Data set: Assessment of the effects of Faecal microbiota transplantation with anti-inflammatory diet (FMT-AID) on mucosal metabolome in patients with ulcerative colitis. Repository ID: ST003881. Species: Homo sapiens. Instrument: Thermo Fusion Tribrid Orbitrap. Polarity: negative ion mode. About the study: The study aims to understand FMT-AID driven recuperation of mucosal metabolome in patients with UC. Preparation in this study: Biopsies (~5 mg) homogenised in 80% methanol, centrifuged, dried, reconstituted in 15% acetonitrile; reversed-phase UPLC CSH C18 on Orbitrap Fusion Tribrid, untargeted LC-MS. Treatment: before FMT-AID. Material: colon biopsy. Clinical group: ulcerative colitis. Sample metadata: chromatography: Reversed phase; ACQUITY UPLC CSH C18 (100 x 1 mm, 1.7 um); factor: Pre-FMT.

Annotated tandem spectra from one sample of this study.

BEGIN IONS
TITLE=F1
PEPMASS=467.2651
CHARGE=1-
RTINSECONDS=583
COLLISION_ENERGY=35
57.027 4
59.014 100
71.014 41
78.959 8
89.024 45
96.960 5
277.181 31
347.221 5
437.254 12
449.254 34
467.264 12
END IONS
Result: Ion formula C25H39O8-; adduct and structure open. Class: Prenol lipids.
Annotated peaks: 59.014 = C2H3O2- | 71.014 = C3H3O2- | 89.024 = C3H5O3- | 277.181 = C17H25O3- (loss of C8H14O5) | 437.254 = C24H37O7- (loss of CH2O) | 449.254 = C25H37O7- (loss of H2O) | 467.264 = C25H39O8- precursor

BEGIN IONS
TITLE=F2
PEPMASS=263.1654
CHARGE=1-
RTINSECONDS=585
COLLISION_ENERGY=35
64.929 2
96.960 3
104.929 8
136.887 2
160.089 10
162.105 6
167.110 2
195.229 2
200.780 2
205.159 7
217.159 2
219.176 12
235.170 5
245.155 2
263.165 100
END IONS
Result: Ion formula C16H23O3-; adduct and structure open.
Annotated peaks: 160.089 = C11H12O-• | 162.105 = C11H14O-• | 205.159 = C14H21O- (loss of C2H2O2) | 217.159 = C15H21O- (loss of CH2O2) | 219.176 = C15H23O- (loss of CO2) | 235.170 = C15H23O2- (loss of CO) | 245.155 = C16H21O2- (loss of H2O) | 263.165 = C16H23O3- precursor

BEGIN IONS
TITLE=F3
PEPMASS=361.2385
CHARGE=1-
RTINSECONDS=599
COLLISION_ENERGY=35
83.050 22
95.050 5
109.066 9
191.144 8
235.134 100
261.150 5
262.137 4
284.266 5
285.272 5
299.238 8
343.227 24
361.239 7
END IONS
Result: Likely formula C22H34O4 ([M-H]-, ion C22H33O4-).
Annotated peaks: 83.050 = C5H7O- | 95.050 = C6H7O- | 109.066 = C7H9O- | 191.144 = C13H19O- (loss of C9H14O3) | 235.134 = C14H19O3- (loss of C8H14O) | 261.150 = C16H21O3- (loss of C6H12O) | 299.238 = C21H31O- (loss of CH2O3) | 343.227 = C22H31O3- (loss of H2O) | 361.239 = C22H33O4- precursor
Candidates for C22H34O4 [M-H]-, with the chance of each: 13% C=CC1CC(=O)C(CC=CCCCC(=O)O)C1C=CC(O)CCCCC | 4% O=C(O)CCCC=CCC1C2CCC(O2)C1C=CC(O)C1CCCCC1 | 83% not listed
